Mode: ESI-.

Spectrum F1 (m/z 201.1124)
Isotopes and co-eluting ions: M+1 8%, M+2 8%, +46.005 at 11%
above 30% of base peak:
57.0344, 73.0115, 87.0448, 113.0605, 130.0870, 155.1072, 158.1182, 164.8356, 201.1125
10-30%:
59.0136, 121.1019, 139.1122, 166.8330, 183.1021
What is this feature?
The ion is C10H17O4-. Retention 367 s. CE 35.
Peak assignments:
  m/z 57.0344 C3H5O-
  m/z 59.0136 C2H3O2-
  m/z 87.0448 C4H7O2-
  m/z 113.0605 C6H9O2-
  m/z 121.1019 C9H13-
  m/z 139.1122 C9H15O-
  m/z 155.1072 C9H15O2-
  m/z 183.1021 C10H15O3-
  m/z 201.1125 C10H17O4- (precursor)

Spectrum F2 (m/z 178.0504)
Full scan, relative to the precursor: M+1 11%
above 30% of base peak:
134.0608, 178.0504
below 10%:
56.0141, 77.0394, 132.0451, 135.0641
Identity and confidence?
The ion is C9H8NO3-. Retention 368 s. CE 35.
Peak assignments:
  m/z 56.0141 C2H2NO-
  m/z 134.0608 C8H8NO-
  m/z 178.0504 C9H8NO3- (precursor)

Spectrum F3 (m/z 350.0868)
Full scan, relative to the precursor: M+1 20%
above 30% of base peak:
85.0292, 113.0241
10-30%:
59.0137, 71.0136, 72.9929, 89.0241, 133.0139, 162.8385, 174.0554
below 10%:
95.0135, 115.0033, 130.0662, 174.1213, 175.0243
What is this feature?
C16H16NO8-; most likely C16H17NO8 as [M-H]-. No structure assigned. Retention 368 s. CE 35.
Chance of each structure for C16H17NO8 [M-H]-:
  Indolylacetylglucuronide, O=C(Cc1c[nH]c2ccccc12)OC1OC(C(=O)O)C(O)C(O)C1O: 0.14
  not listed: 0.86
Peak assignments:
  m/z 59.0137 C2H3O2-
  m/z 71.0136 C3H3O2-
  m/z 72.9929 C2HO3-
  m/z 85.0292 C4H5O2-
  m/z 89.0241 C3H5O3-
  m/z 95.0135 C5H3O2-
  m/z 113.0241 C5H5O3-
  m/z 115.0033 C4H3O4-
  m/z 130.0662 C9H8N-
  m/z 133.0139 C4H5O5-
  m/z 174.0554 C10H8NO2-
  m/z 175.0243 C6H7O6-

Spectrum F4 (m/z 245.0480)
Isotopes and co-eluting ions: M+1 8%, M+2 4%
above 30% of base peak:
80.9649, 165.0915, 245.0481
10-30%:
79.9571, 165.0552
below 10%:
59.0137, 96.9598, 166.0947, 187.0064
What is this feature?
C10H13O5S-; most likely C10H14O5S as [M-H]-. No structure assigned. Likely class: Organic sulfuric acids and derivatives. Retention 368 s. CE 35.
Chance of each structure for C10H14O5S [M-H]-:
  (3-tert-butyl-4-hydroxyphenyl) hydrogen sulfate, CC(C)(C)c1cc(OS(=O)(=O)O)ccc1O: 0.41
  (2-tert-butyl-4-hydroxyphenyl) hydrogen sulfate, CC(C)(C)c1cc(O)ccc1OS(=O)(=O)O (in silico): 0.06
  not listed: 0.53
Peak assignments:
  m/z 80.9649 HO3S-
  m/z 96.9598 HO4S-
  m/z 165.0552 C9H9O3-
  m/z 165.0915 C10H13O2-
  m/z 187.0064 C7H7O4S-
  m/z 245.0481 C10H13O5S- (precursor)

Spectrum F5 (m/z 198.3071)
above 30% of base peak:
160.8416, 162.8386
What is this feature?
Unknown. Retention 368 s. CE 35.

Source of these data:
Acquired on: Thermo Orbitrap Exploris 480
Run type: pooled QC
Sample: material: Urine; chromatography: Reversed phase; ACQUITY UPLC HSS C18 (100 x 2.1mm,1.8um); sample source: Solvent Mixture
Dataset: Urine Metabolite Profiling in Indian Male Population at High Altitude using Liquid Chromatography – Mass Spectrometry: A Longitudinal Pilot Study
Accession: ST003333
